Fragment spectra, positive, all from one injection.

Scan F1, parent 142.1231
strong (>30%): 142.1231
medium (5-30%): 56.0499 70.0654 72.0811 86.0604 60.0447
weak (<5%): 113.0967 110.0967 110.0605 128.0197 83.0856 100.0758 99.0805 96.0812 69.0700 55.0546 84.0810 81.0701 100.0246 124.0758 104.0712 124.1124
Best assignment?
The ion is C8H16NO+. Confidence 1.00. RT 831 s.
Annotated peaks: 55.0546 = C4H7+; 56.0499 = C3H6N+; 60.0447 = C2H6NO+; 69.0700 = C5H9+; 70.0654 = C4H8N+; 72.0811 = C4H10N+; 81.0701 = C6H9+; 83.0856 = C6H11+; 84.0810 = C5H10N+; 86.0604 = C4H8NO+; 96.0812 = C6H10N+; 99.0805 = C6H11O+; 100.0758 = C5H10NO+; 110.0967 = C7H12N+; 113.0967 = C7H13O+; 124.1124 = C8H14N+; 142.1231 = precursor

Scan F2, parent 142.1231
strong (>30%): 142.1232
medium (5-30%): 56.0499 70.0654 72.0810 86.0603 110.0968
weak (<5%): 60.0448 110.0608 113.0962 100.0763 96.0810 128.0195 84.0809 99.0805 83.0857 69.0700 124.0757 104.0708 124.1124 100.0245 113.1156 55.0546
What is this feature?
The ion is C8H16NO+. Confidence 1.00. RT 835 s.
Annotated peaks: 55.0546 = C4H7+; 56.0499 = C3H6N+; 60.0448 = C2H6NO+; 69.0700 = C5H9+; 70.0654 = C4H8N+; 72.0810 = C4H10N+; 83.0857 = C6H11+; 84.0809 = C5H10N+; 86.0603 = C4H8NO+; 96.0810 = C6H10N+; 99.0805 = C6H11O+; 100.0763 = C5H10NO+; 110.0968 = C7H12N+; 113.0962 = C7H13O+; 124.1124 = C8H14N+; 142.1232 = precursor

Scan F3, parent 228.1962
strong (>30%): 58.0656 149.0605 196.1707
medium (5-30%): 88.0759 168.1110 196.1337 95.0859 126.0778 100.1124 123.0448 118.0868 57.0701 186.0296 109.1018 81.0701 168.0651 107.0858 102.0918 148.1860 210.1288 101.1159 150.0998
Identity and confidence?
The ion is C13H26NO2+. Confidence 1.00. RT 836 s.
Annotated peaks: 57.0701 = C4H9+; 58.0656 = C3H8N+; 81.0701 = C6H9+; 88.0759 = C4H10NO+; 95.0859 = C7H11+; 100.1124 = C6H14N+; 102.0918 = C5H12NO+; 107.0858 = C8H11+; 109.1018 = C8H13+; 118.0868 = C5H12NO2+; 196.1707 = C12H22NO+

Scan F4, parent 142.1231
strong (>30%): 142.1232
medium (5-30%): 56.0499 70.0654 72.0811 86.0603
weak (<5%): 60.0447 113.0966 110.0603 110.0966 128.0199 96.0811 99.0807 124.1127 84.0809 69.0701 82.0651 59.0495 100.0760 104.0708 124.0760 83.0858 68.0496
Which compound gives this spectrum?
The ion is C8H16NO+. Confidence 1.00. RT 839 s.
Annotated peaks: 56.0499 = C3H6N+; 59.0495 = C3H7O+; 60.0447 = C2H6NO+; 68.0496 = C4H6N+; 69.0701 = C5H9+; 70.0654 = C4H8N+; 72.0811 = C4H10N+; 82.0651 = C5H8N+; 83.0858 = C6H11+; 84.0809 = C5H10N+; 86.0603 = C4H8NO+; 96.0811 = C6H10N+; 99.0807 = C6H11O+; 100.0760 = C5H10NO+; 110.0966 = C7H12N+; 113.0966 = C7H13O+; 124.1127 = C8H14N+; 142.1232 = precursor

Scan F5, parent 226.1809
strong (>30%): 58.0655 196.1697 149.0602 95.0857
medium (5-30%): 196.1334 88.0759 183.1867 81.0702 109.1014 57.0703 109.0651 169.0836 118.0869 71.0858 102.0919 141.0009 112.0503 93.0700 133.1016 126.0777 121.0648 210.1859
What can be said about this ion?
The ion is C13H24NO2+. Confidence 1.00. RT 840 s.
Annotated peaks: 57.0703 = C4H9+; 71.0858 = C5H11+; 81.0702 = C6H9+; 93.0700 = C7H9+; 95.0857 = C7H11+; 109.0651 = C7H9O+; 109.1014 = C8H13+; 121.0648 = C8H9O+; 133.1016 = C10H13+; 196.1334 = C11H18NO2+; 196.1697 = C12H22NO+

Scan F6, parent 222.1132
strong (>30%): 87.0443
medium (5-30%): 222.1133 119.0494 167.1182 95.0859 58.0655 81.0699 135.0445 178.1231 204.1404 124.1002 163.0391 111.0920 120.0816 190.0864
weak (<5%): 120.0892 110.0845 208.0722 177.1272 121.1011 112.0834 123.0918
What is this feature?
The ion is C12H16NO3+. Confidence 0.98. RT 841 s.
Annotated peaks: 58.0655 = C3H8N+; 81.0699 = C6H9+; 87.0443 = C4H7O2+; 95.0859 = C7H11+; 119.0494 = C8H7O+; 120.0816 = C8H10N+; 121.1011 = C9H13+; 135.0445 = C8H7O2+; 163.0391 = C9H7O3+; 178.1231 = C11H16NO+; 190.0864 = C11H12NO2+; 222.1133 = precursor

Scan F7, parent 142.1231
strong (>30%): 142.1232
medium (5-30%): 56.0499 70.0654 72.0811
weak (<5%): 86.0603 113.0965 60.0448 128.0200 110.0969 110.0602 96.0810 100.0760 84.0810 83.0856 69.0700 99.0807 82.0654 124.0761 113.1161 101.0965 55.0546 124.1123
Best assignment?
The ion is C8H16NO+. Confidence 1.00. RT 843 s.
Annotated peaks: 55.0546 = C4H7+; 56.0499 = C3H6N+; 60.0448 = C2H6NO+; 69.0700 = C5H9+; 70.0654 = C4H8N+; 72.0811 = C4H10N+; 82.0654 = C5H8N+; 83.0856 = C6H11+; 84.0810 = C5H10N+; 86.0603 = C4H8NO+; 96.0810 = C6H10N+; 99.0807 = C6H11O+; 100.0760 = C5H10NO+; 101.0965 = C6H13O+; 110.0969 = C7H12N+; 113.0965 = C7H13O+; 124.1123 = C8H14N+; 142.1232 = precursor

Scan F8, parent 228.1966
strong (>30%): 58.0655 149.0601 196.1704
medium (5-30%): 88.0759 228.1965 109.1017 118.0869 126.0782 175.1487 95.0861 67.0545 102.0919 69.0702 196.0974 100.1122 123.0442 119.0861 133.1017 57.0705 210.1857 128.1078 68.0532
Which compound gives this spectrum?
The ion is C13H26NO2+. Confidence 1.00. RT 844 s.
Annotated peaks: 57.0705 = C4H9+; 58.0655 = C3H8N+; 67.0545 = C5H7+; 69.0702 = C5H9+; 88.0759 = C4H10NO+; 95.0861 = C7H11+; 100.1122 = C6H14N+; 102.0919 = C5H12NO+; 109.1017 = C8H13+; 118.0869 = C5H12NO2+; 119.0861 = C9H11+; 128.1078 = C7H14NO+; 133.1017 = C10H13+; 175.1487 = C13H19+; 196.1704 = C12H22NO+; 210.1857 = C13H24NO+; 228.1965 = precursor

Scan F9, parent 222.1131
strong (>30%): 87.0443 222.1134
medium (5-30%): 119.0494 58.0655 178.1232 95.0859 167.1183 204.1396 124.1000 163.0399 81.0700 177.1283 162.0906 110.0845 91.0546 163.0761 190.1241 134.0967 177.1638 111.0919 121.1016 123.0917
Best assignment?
The ion is C12H16NO3+. Confidence 0.98. RT 844 s.
Annotated peaks: 58.0655 = C3H8N+; 81.0700 = C6H9+; 87.0443 = C4H7O2+; 91.0546 = C7H7+; 95.0859 = C7H11+; 119.0494 = C8H7O+; 121.1016 = C9H13+; 134.0967 = C9H12N+; 163.0399 = C9H7O3+; 163.0761 = C10H11O2+; 178.1232 = C11H16NO+; 222.1134 = precursor

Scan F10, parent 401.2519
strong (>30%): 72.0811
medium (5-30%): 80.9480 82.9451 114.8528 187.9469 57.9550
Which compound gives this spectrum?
Unassigned. RT 846 s.

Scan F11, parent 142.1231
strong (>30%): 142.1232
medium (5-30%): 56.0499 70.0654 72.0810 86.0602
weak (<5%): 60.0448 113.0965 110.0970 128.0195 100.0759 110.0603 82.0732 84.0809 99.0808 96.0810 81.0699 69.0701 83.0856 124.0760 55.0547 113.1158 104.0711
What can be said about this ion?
The ion is C8H16NO+. Confidence 1.00. RT 847 s.
Annotated peaks: 55.0547 = C4H7+; 56.0499 = C3H6N+; 60.0448 = C2H6NO+; 69.0701 = C5H9+; 70.0654 = C4H8N+; 72.0810 = C4H10N+; 81.0699 = C6H9+; 83.0856 = C6H11+; 84.0809 = C5H10N+; 86.0602 = C4H8NO+; 96.0810 = C6H10N+; 99.0808 = C6H11O+; 100.0759 = C5H10NO+; 110.0970 = C7H12N+; 113.0965 = C7H13O+; 142.1232 = precursor

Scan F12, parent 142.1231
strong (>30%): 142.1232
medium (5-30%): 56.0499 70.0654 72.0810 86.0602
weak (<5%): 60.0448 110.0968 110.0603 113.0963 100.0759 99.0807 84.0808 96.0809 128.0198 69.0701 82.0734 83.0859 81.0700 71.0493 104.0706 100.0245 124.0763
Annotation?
The ion is C8H16NO+. Confidence 1.00. RT 850 s.
Annotated peaks: 56.0499 = C3H6N+; 60.0448 = C2H6NO+; 69.0701 = C5H9+; 70.0654 = C4H8N+; 71.0493 = C4H7O+; 72.0810 = C4H10N+; 81.0700 = C6H9+; 83.0859 = C6H11+; 84.0808 = C5H10N+; 86.0602 = C4H8NO+; 96.0809 = C6H10N+; 99.0807 = C6H11O+; 100.0759 = C5H10NO+; 110.0968 = C7H12N+; 113.0963 = C7H13O+; 142.1232 = precursor

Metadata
Instrument: Q Exactive
Preparation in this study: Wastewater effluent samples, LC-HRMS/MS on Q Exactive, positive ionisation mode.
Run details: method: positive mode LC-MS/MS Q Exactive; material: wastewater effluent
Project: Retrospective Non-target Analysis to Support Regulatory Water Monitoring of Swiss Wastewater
